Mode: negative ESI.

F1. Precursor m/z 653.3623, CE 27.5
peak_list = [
    (59.0138, 2),
    (61.9883, 19),
    (117.0348, 12, "C8H5O-"),
    (119.0503, 4, "C8H7O-"),
    (145.0296, 52, "C9H5O2-"),
    (146.0329, 3),
    (617.3857, 100, "C39H53O6- (loss of HCl)"),
    (618.3892, 28)
]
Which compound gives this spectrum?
Composition C39H54ClO6-; not identified further. (p = 0.99).

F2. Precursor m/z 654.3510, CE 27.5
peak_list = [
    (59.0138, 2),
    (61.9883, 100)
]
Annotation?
Unknown.

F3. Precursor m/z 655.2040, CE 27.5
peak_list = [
    (59.0138, 13, "C2H3O2-"),
    (61.9883, 12),
    (71.0139, 13, "C3H3O2-"),
    (73.0296, 3, "C3H5O2-"),
    (83.0138, 3, "C4H3O2-"),
    (85.0296, 4, "C4H5O2-"),
    (89.0244, 4, "C3H5O3-"),
    (93.0347, 29, "C6H5O-"),
    (101.0246, 9, "C4H5O3-"),
    (108.0220, 3),
    (109.0297, 4, "C6H5O2-"),
    (113.0247, 5, "C5H5O3-"),
    (121.0295, 5, "C7H5O2-"),
    (136.0168, 3),
    (137.0246, 58, "C7H5O3-"),
    (138.0275, 3),
    (147.0454, 10, "C9H7O2-"),
    (148.0533, 10, "C9H8O2-•"),
    (150.0324, 4),
    (159.0453, 6, "C10H7O2-"),
    (160.0531, 14, "C10H8O2-•"),
    (161.0609, 11, "C10H9O2-"),
    (162.0688, 3),
    (163.0403, 4, "C9H7O3-"),
    (164.0481, 5),
    (175.0766, 14, "C11H11O2-"),
    (177.0559, 4, "C10H9O3-"),
    (178.0639, 4),
    (180.0428, 3),
    (195.0661, 5, "C10H11O4-"),
    (227.1290, 3, "C12H19O4-"),
    (281.0665, 25, "C13H13O7-"),
    (284.1049, 5),
    (299.1285, 8, "C18H19O4-"),
    (329.1392, 13, "C19H21O5-"),
    (655.2023, 100, "C33H35O14- precursor")
]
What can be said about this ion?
Composition C33H35O14-; not identified further. (p = 0.99).

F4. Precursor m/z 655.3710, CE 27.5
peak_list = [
    (59.0138, 12, "C2H3O2-"),
    (61.9883, 15),
    (71.0138, 8, "C3H3O2-"),
    (73.0296, 3, "C3H5O2-"),
    (78.9591, 3),
    (85.0295, 4, "C4H5O2-"),
    (89.0246, 2, "C3H5O3-"),
    (101.0246, 6, "C4H5O3-"),
    (113.0247, 2, "C5H5O3-"),
    (123.0090, 5),
    (125.0246, 6, "C6H5O3-"),
    (136.0532, 32, "C8H8O2-•"),
    (149.0610, 6, "C9H9O2-"),
    (150.0689, 10, "C9H10O2-•"),
    (151.0035, 3),
    (162.0687, 2),
    (163.0766, 2, "C10H11O2-"),
    (164.0843, 5, "C10H12O2-•"),
    (165.0922, 19, "C10H13O2-"),
    (169.0143, 8, "C7H5O5-"),
    (179.1075, 3, "C11H15O2-"),
    (209.1185, 12, "C12H17O3-"),
    (211.0251, 2, "C9H7O6-"),
    (211.1342, 2, "C12H19O3-"),
    (227.1289, 4, "C12H19O4-"),
    (327.2177, 11, "C18H31O5-"),
    (432.2887, 3),
    (447.3114, 11, "C27H43O5-"),
    (463.3270, 10, "C24H47O8-"),
    (475.3067, 4, "C28H43O6-"),
    (492.3078, 3),
    (493.3163, 29, "C28H45O7-"),
    (494.3194, 6),
    (595.3717, 6),
    (637.3265, 3),
    (655.3683, 100, "C34H55O12- precursor")
]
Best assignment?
Composition C34H55O12-; not identified further. (p = 0.98).

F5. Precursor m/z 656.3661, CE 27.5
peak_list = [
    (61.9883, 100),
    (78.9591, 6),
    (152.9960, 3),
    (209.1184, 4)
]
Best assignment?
No annotation.

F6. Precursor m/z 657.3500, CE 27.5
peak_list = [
    (59.0138, 6, "C2H3O2-"),
    (71.0139, 5, "C3H3O2-"),
    (89.0245, 3),
    (101.0244, 4, "C4H5O3-"),
    (113.0248, 2),
    (165.1285, 10, "C11H17O-"),
    (183.1391, 75, "C11H19O2-"),
    (184.1425, 4),
    (193.1239, 3),
    (209.1184, 12, "C12H17O3-"),
    (210.1214, 4),
    (211.1342, 100, "C12H19O3-"),
    (212.1378, 7),
    (227.1291, 5, "C12H19O4-"),
    (235.0826, 2),
    (253.0925, 5, "C9H17O8-"),
    (447.2251, 3),
    (463.2169, 2),
    (657.3500, 83, "C33H53O13- precursor")
]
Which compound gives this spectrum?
Likely formula C33H54O13 ([M-H]-, ion C33H53O13-). (p = 0.96).

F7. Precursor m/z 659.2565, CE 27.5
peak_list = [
    (59.0138, 100, "C2H3O2-"),
    (165.0195, 13, "C8H5O4-"),
    (179.0350, 8, "C9H7O4-"),
    (180.0430, 11, "C9H8O4-•"),
    (181.0504, 3),
    (194.0586, 3),
    (195.0664, 18, "C10H11O4-"),
    (196.0736, 3),
    (210.0535, 3),
    (211.0975, 3),
    (225.0768, 25, "C11H13O5-"),
    (359.1129, 3),
    (374.1377, 6),
    (389.1605, 31, "C21H25O7-"),
    (390.1646, 5),
    (437.1813, 30, "C22H29O9-"),
    (438.1844, 4)
]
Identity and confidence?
Likely formula C28H40O14 ([M+CH3COO]-, ion C30H43O16-). (p = 0.93).
Candidates for C28H40O14 [M+CH3COO]-, with the chance of each: COc1cc(CCCO)cc(OC)c1OC(CO)C(O)c1cc(OC)c(OC2OC(CO)C(O)C(O)C2O)c(OC)c1 (in silico): 0.19; other: 0.81

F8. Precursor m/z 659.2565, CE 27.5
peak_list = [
    (59.0138, 100, "C2H3O2-"),
    (165.0195, 13, "C8H5O4-"),
    (179.0350, 8, "C9H7O4-"),
    (180.0430, 11, "C9H8O4-•"),
    (181.0504, 3),
    (194.0586, 3),
    (195.0664, 18, "C10H11O4-"),
    (196.0736, 3),
    (210.0535, 3),
    (211.0975, 3),
    (225.0768, 25, "C11H13O5-"),
    (359.1129, 3),
    (374.1377, 6),
    (389.1605, 31, "C21H25O7-"),
    (390.1646, 5),
    (437.1813, 30, "C22H29O9-"),
    (438.1844, 4)
]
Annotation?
Likely formula C28H40O14 ([M+CH3COO]-, ion C30H43O16-). (p = 0.93).
Candidates for C28H40O14 [M+CH3COO]-, with the chance of each: COc1cc(CCCO)cc(OC)c1OC(CO)C(O)c1cc(OC)c(OC2OC(CO)C(O)C(O)C2O)c(OC)c1 (in silico): 0.19; other: 0.81

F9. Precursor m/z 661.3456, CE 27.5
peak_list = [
    (58.0059, 3),
    (59.0138, 51, "C2H3O2-"),
    (61.9884, 10),
    (71.0139, 47, "C3H3O2-"),
    (72.9932, 4),
    (73.0295, 2),
    (78.9590, 5),
    (83.0139, 5, "C4H3O2-"),
    (85.0296, 9, "C4H5O2-"),
    (87.0088, 12, "C3H3O3-"),
    (89.0246, 54, "C3H5O3-"),
    (95.0140, 2),
    (97.0297, 2),
    (99.0090, 2),
    (101.0246, 26, "C4H5O3-"),
    (113.0247, 22, "C5H5O3-"),
    (119.0352, 19, "C4H7O4-"),
    (125.0246, 2),
    (131.0352, 3),
    (143.0351, 7, "C6H7O4-"),
    (152.9958, 4),
    (160.0170, 2),
    (161.0457, 10, "C6H9O5-"),
    (175.0403, 3),
    (179.0564, 21, "C6H11O6-"),
    (277.2174, 100, "C18H29O2-"),
    (278.2206, 10),
    (291.2331, 5, "C19H31O2-"),
    (319.2275, 5, "C20H31O3-"),
    (323.0983, 32, "C12H19O10-"),
    (324.1017, 2),
    (341.1091, 60, "C12H21O11-"),
    (342.1125, 4),
    (601.3225, 17, "C30H49O12- (loss of C2H4O2)"),
    (602.3244, 4),
    (617.3879, 2)
]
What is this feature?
Composition C32H53O14-; not identified further. (p = 0.93).

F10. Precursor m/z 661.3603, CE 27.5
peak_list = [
    (59.0138, 6, "C2H3O2-"),
    (60.9929, 1, "CHO3-"),
    (61.9883, 2),
    (71.0138, 3, "C3H3O2-"),
    (85.0295, 1),
    (89.0245, 2, "C3H5O3-"),
    (101.0246, 1, "C4H5O3-"),
    (113.0244, 1, "C5H5O3-"),
    (119.0350, 1, "C4H7O4-"),
    (119.0867, 1),
    (169.1238, 1),
    (170.1269, 1),
    (209.1184, 1),
    (210.1216, 1),
    (211.1335, 1),
    (403.2624, 2),
    (419.2957, 8, "C29H39O2-"),
    (420.3000, 2),
    (437.3064, 7, "C29H41O3-"),
    (438.3105, 1),
    (453.3020, 1, "C29H41O4-"),
    (454.3064, 2),
    (455.3151, 2),
    (499.3065, 21, "C30H43O6-"),
    (500.3113, 4),
    (541.3146, 2),
    (601.3542, 1),
    (661.3600, 100, "C36H53O11- precursor")
]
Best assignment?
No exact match. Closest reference: Glucopyranose, 1-O-[(2alpha,3beta,5xi,9xi,18xi)-2,3,19,24-tetrahydroxy-24,28-dioxoolean-12-en-28-yl]-, CC1(C)CCC2(C(=O)OC3OC(CO)C(O)C(O)C3O)CCC3(C)C(=CCC4C5(C)CC(O)C(O)C(C)(C(=O)O)C5CCC43C)C2C1O ([M-H]- 679.3699), shifted by -18.0106 (-H2O). That gives C36H53O11-. Reads as water lost: an anhydro form, or an in-source dehydration ion of the same compound. The scaffold is a hypothesis.

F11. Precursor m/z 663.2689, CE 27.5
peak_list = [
    (59.0138, 22, "C2H3O2-"),
    (61.9883, 61),
    (71.0138, 9, "C3H3O2-"),
    (72.9931, 7, "C2HO3-"),
    (88.9881, 6, "C2HO4-"),
    (116.9288, 6),
    (122.0614, 10, "C7H8NO-"),
    (125.0246, 23, "C6H5O3-"),
    (150.0562, 7, "C8H8NO2-"),
    (169.0145, 33, "C7H5O5-"),
    (170.0177, 8),
    (201.1035, 16, "C12H13N2O-"),
    (213.1034, 10, "C13H13N2O-"),
    (229.0985, 23, "C13H13N2O2-"),
    (229.1331, 7),
    (239.1187, 9, "C15H15N2O-"),
    (255.1141, 5, "C15H15N2O2-"),
    (257.1295, 6, "C15H17N2O2-"),
    (289.1204, 6, "C15H17N2O4-"),
    (301.1191, 27, "C16H17N2O4-"),
    (319.1299, 100, "C16H19N2O5-"),
    (320.1332, 10),
    (404.1608, 11, "C23H22N3O4-"),
    (432.1559, 6, "C24H22N3O5-"),
    (437.1612, 6),
    (446.1733, 6, "C25H24N3O5-"),
    (527.2322, 7),
    (545.2409, 14),
    (569.2424, 12, "C32H33N4O6- (loss of C2H6O4)"),
    (587.2510, 55, "C32H35N4O7- (loss of C2H4O3)"),
    (588.2548, 12),
    (613.2316, 8, "C33H33N4O8- (loss of CH6O2)"),
    (631.2419, 79, "C33H35N4O9- (loss of CH4O)"),
    (632.2466, 16),
    (645.2582, 7, "C34H37N4O9- (loss of H2O)"),
    (663.2709, 65, "C34H39N4O10- precursor")
]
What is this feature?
Composition C34H39N4O10-; not identified further. (p = 0.93).

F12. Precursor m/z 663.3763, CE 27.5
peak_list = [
    (59.0138, 36, "C2H3O2-"),
    (61.9884, 4),
    (71.0138, 6),
    (71.0504, 2),
    (89.0246, 6),
    (101.0246, 3),
    (113.0246, 2),
    (441.3009, 46),
    (442.3047, 7),
    (483.3115, 25, "C30H43O5-"),
    (484.3147, 4),
    (501.3220, 100, "C30H45O6-"),
    (502.3255, 17),
    (663.3768, 15, "C36H55O11- precursor")
]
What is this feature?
Formula C36H56O11, ion [M-H]-. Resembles Ilexsaponin A1 (CC1CCC2(C(=O)OC3OC(CO)C(O)C(O)C3O)CCC3(C)C(=CCC4C5(C)CCC(O)C(C)(C(=O)O)C5CCC43C)C2C1(C)O) but not peak for peak; possibly an isomer. Compound class: Prenol lipids.

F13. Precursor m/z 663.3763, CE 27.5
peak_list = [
    (59.0138, 4, "C2H3O2-"),
    (60.9933, 1, "CHO3-"),
    (61.9883, 7),
    (71.0139, 3, "C3H3O2-"),
    (89.0244, 1, "C3H5O3-"),
    (101.0245, 1, "C4H5O3-"),
    (116.9290, 1),
    (405.2798, 3),
    (421.3109, 17, "C29H41O2-"),
    (422.3144, 3),
    (439.3216, 17, "C29H43O3-"),
    (440.3254, 3),
    (455.3176, 1, "C29H43O4-"),
    (483.3114, 1, "C30H43O5-"),
    (501.3220, 39, "C30H45O6-"),
    (502.3251, 7),
    (543.3312, 4),
    (544.3369, 1),
    (663.3755, 100, "C36H55O11- precursor")
]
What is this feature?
[M-H]- of C36H56O11. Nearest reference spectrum Ilexsaponin A1, C1(OC(=O)C23CCC(C)C(C)(O)C2C2=CCC4C5(C)CCC(O)C(C)(C(=O)O)C5CCC4(C)C2(C)CC3)OC(CO)C(O)C(O)C1O; the fit is partial, so an isomer is as likely. Class: Lipids and lipid-like molecules / Prenol lipids.

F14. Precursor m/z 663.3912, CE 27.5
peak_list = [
    (61.9884, 5),
    (105.0348, 1),
    (132.0218, 9),
    (133.0298, 10, "C8H5O2-"),
    (134.0378, 6),
    (160.0168, 53),
    (161.0204, 3),
    (175.0402, 66, "C10H7O3-"),
    (176.0436, 4),
    (177.0194, 2),
    (193.0509, 4, "C10H9O4-"),
    (648.3667, 2),
    (663.3911, 100, "C40H55O8- precursor")
]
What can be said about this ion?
Likely formula C40H56O8 ([M-H]-, ion C40H55O8-). (p = 0.99).
Candidates for C40H56O8 [M-H]-, with the chance of each: 3-O-trans-Feruloyleuscaphic acid, COc1cc(C=CC(=O)OC2C(O)CC3(C)C(CCC4(C)C3CC=C3C5C(C(=O)O)(CCC(C)C5(C)O)CCC34C)C2(C)C)ccc1O: 0.08; COc1cc(C=CC(=O)OCC2(C)C(O)CCC3(C)C2CCC2(C)C3CC=C3C4C(C(=O)O)(CCC(C)C4(C)O)CCC32C)ccc1O: 0.04; other: 0.88

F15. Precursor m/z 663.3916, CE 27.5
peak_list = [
    (61.9883, 2),
    (132.0219, 11),
    (133.0298, 8, "C8H5O2-"),
    (134.0377, 6),
    (160.0168, 66),
    (161.0206, 3),
    (175.0403, 84, "C10H7O3-"),
    (176.0436, 4),
    (177.0196, 2),
    (193.0508, 5, "C10H9O4-"),
    (663.3908, 100, "C40H55O8- precursor")
]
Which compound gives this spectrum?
Likely formula C40H56O8 ([M-H]-, ion C40H55O8-). (p = 0.99).
Candidates for C40H56O8 [M-H]-, with the chance of each: 3-O-trans-Feruloyleuscaphic acid, COc1cc(C=CC(=O)OC2C(O)CC3(C)C(CCC4(C)C3CC=C3C5C(C(=O)O)(CCC(C)C5(C)O)CCC34C)C2(C)C)ccc1O: 0.08; COc1cc(C=CC(=O)OCC2(C)C(O)CCC3(C)C2CCC2(C)C3CC=C3C4C(C(=O)O)(CCC(C)C4(C)O)CCC32C)ccc1O: 0.04; other: 0.88

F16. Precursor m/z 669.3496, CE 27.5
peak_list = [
    (59.0138, 16, "C2H3O2-"),
    (61.9883, 14),
    (69.0347, 2),
    (71.0138, 8, "C3H3O2-"),
    (85.0295, 3),
    (89.0245, 4, "C3H5O3-"),
    (101.0246, 6, "C4H5O3-"),
    (109.0659, 3),
    (113.0245, 3),
    (161.0460, 2),
    (165.1286, 10, "C11H17O-"),
    (167.1080, 2),
    (179.1441, 3),
    (183.1391, 100, "C11H19O2-"),
    (184.1425, 5),
    (195.1391, 9, "C12H19O2-"),
    (205.1234, 9, "C13H17O2-"),
    (207.1028, 5, "C12H15O3-"),
    (209.1183, 11, "C12H17O3-"),
    (211.1341, 5, "C12H19O3-"),
    (221.1195, 2),
    (223.1339, 50, "C13H19O3-"),
    (224.1372, 5),
    (225.1139, 3),
    (227.1290, 8, "C12H19O4-"),
    (235.0815, 4),
    (253.0924, 6, "C9H17O8-"),
    (327.2198, 2),
    (459.2231, 4),
    (463.2182, 5, "C21H35O11-"),
    (489.3526, 2),
    (669.3499, 97, "C34H53O13- precursor")
]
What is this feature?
Composition C34H53O13-; not identified further. (p = 0.93).

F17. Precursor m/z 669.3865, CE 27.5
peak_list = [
    (57.0345, 1),
    (59.0138, 3, "C2H3O2-"),
    (61.9883, 4),
    (71.0138, 1),
    (85.0295, 1),
    (101.0246, 1),
    (125.0246, 2),
    (149.0611, 6, "C9H9O2-"),
    (150.0689, 45, "C9H10O2-•"),
    (151.0723, 2),
    (161.0972, 1),
    (163.0767, 9, "C10H11O2-"),
    (164.0846, 6, "C10H12O2-•"),
    (176.0842, 2),
    (178.1002, 4),
    (179.1079, 14, "C11H15O2-"),
    (281.2119, 1),
    (325.2379, 1),
    (327.2176, 6, "C18H31O5-"),
    (428.2949, 1),
    (446.3035, 9, "C27H42O5-•"),
    (447.3073, 2),
    (460.3194, 1),
    (461.3270, 11, "C28H45O5-"),
    (462.3312, 2),
    (488.3138, 2),
    (489.3224, 3, "C29H45O6-"),
    (506.3248, 3),
    (507.3323, 29, "C29H47O7-"),
    (508.3361, 6),
    (669.3872, 100, "C35H57O12- precursor")
]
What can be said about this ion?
Likely formula C35H58O12 ([M-H]-, ion C35H57O12-). (p = 0.98).

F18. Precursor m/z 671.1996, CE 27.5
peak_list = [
    (59.0138, 32, "C2H3O2-"),
    (61.9883, 18),
    (71.0139, 13, "C3H3O2-"),
    (73.0295, 6, "C3H5O2-"),
    (83.0139, 13, "C4H3O2-"),
    (85.0295, 5, "C4H5O2-"),
    (89.0244, 5, "C3H5O3-"),
    (95.0140, 3, "C5H3O2-"),
    (101.0246, 9, "C4H5O3-"),
    (107.0140, 12),
    (111.0091, 4, "C5H3O3-"),
    (113.0246, 5, "C5H5O3-"),
    (123.0091, 16),
    (123.0455, 4, "C7H7O2-"),
    (125.0247, 62, "C6H5O3-"),
    (137.0250, 3, "C7H5O3-"),
    (139.0040, 5),
    (140.0119, 5),
    (151.0039, 12),
    (151.0406, 4, "C8H7O3-"),
    (152.0119, 3),
    (167.0349, 4, "C8H7O4-"),
    (168.0068, 6),
    (169.0145, 77, "C7H5O5-"),
    (170.0183, 3),
    (183.0301, 4, "C8H7O5-"),
    (211.0249, 3),
    (225.1506, 3),
    (227.1290, 12, "C12H19O4-"),
    (287.1499, 5, "C14H23O6-"),
    (313.0566, 21, "C13H13O9-"),
    (343.1185, 4, "C19H19O6-"),
    (357.1344, 6, "C20H21O6-"),
    (449.2041, 3),
    (609.1263, 4, "C30H25O14- (loss of C3H10O)"),
    (671.2007, 100, "C33H35O15- precursor")
]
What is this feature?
Composition C33H35O15-; not identified further. (p = 0.99).

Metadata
Species named by the depositors: Quercus aliena var. acutiserrata
Mass spectrometer: Q Exactive
Project: Reference metabolome of Quercus aliena var. acutiserrata, several tissues, redundant spectra removed
